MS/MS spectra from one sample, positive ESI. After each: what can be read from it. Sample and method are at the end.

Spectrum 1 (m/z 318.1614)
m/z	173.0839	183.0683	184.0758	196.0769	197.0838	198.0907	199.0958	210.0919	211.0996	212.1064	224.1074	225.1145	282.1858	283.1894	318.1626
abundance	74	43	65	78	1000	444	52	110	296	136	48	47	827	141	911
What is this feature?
No confident match or formula. It comes off at 712 s.

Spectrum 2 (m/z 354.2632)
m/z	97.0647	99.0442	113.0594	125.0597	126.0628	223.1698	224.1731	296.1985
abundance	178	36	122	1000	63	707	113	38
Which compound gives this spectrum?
Ion formula C20H36NO4+; adduct and structure open. It comes off at 719 s.
Peak assignments: 97.0647 C6H9O+; 113.0594 C6H9O2+; 125.0597 C7H9O2+; 223.1698 C14H23O2+ (C6H13NO2 lost)

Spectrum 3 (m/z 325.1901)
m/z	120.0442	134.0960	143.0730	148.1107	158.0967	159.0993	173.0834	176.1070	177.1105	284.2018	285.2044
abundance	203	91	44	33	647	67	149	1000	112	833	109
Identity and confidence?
Ion formula C20H25N2O2+; adduct and structure open. It comes off at 727 s.
Peak assignments: 120.0442 C7H6NO+; 134.0960 C9H12N+ (C11H13NO2 lost); 158.0967 C11H12N+ (C9H13NO2 lost); 173.0834 C11H11NO+•; 176.1070 C11H14NO+ (C9H11NO lost)

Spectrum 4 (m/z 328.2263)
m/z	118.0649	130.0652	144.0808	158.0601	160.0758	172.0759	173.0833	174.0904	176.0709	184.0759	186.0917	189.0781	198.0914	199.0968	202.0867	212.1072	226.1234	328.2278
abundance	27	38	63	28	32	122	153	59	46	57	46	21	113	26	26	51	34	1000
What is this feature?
Level 3: related to the [M+H]+ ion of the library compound, CCCCCCC=CCc1c(C)c(O)c2ccccc2[n+]1[O-], with +C2H4 (+28.0313 Da). That gives C21H29NO2 ([M+H]+). It comes off at 745 s.
Peak assignments: 118.0649 C8H8N+; 130.0652 C9H8N+ (C12H22O2 lost); 144.0808 C10H10N+ (C11H20O2 lost); 158.0601 C10H8NO+ (C11H22O lost); 160.0758 C10H10NO+ (C11H20O lost); 172.0759 C11H10NO+ (C10H20O lost); 173.0833 C11H11NO+•; 174.0904 C11H12NO+ (C10H18O lost); 176.0709 C10H10NO2+ (C11H20 lost); 184.0759 C12H10NO+ (C9H20O lost); 186.0917 C12H12NO+ (C9H18O lost); 189.0781 C11H11NO2+•; 198.0914 C13H12NO+ (C8H18O lost); 202.0867 C12H12NO2+ (C9H18 lost); 212.1072 C14H14NO+ (C7H16O lost); 328.2278 C21H30NO2+ (precursor)

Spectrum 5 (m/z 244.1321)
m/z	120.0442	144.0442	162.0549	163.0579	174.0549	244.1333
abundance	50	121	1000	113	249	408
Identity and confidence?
Ion formula C15H18NO2+; adduct and structure open. It comes off at 745 s.
Peak assignments: 120.0442 C7H6NO+ (C8H12O lost); 144.0442 C9H6NO+ (C6H12O lost); 162.0549 C9H8NO2+ (C6H10 lost); 174.0549 C10H8NO2+ (C5H10 lost); 244.1333 C15H18NO2+ (precursor)

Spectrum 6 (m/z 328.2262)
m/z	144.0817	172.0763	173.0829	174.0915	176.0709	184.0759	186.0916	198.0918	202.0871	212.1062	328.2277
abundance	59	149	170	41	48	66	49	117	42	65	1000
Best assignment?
Not annotated. It comes off at 761 s.

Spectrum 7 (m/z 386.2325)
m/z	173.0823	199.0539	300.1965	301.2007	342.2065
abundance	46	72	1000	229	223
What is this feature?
Unassigned. It comes off at 773 s.

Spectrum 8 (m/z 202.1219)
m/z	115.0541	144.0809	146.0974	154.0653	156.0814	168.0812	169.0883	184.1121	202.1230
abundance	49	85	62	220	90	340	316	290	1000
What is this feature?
C13H16NO+; most likely C13H15NO as [M+H]+. No structure assigned. It comes off at 791 s.
Peak assignments: 115.0541 C9H7+ (C4H9NO lost); 144.0809 C10H10N+ (C3H6O lost); 154.0653 C11H8N+ (C2H8O lost); 156.0814 C11H10N+ (C2H6O lost); 168.0812 C12H10N+ (CH6O lost); 169.0883 C12H11N+•; 184.1121 C13H14N+ (H2O lost); 202.1230 C13H16NO+ (precursor)

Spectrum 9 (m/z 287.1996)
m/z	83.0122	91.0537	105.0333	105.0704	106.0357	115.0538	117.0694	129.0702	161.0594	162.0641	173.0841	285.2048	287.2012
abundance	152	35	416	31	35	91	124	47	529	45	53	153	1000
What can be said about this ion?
Tentative composition C19H27O2+. It comes off at 858 s.
Peak assignments: 83.0122 C4H3O2+; 91.0537 C7H7+ (C12H20O2 lost); 105.0333 C7H5O+ (C12H22O lost); 105.0704 C8H9+ (C11H18O2 lost); 115.0538 C9H7+ (C10H20O2 lost); 117.0694 C9H9+ (C10H18O2 lost); 129.0702 C10H9+ (C9H18O2 lost); 161.0594 C10H9O2+ (C9H18 lost); 287.2012 C19H27O2+ (precursor)

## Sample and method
Sample origin: Burkholderia thailandensis
Acquired on: impact II
Preparation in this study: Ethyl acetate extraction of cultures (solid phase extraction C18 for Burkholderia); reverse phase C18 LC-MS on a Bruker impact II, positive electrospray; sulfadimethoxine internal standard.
Material: bacterial culture extract
Extract: ethyl acetate (100%)
MassIVE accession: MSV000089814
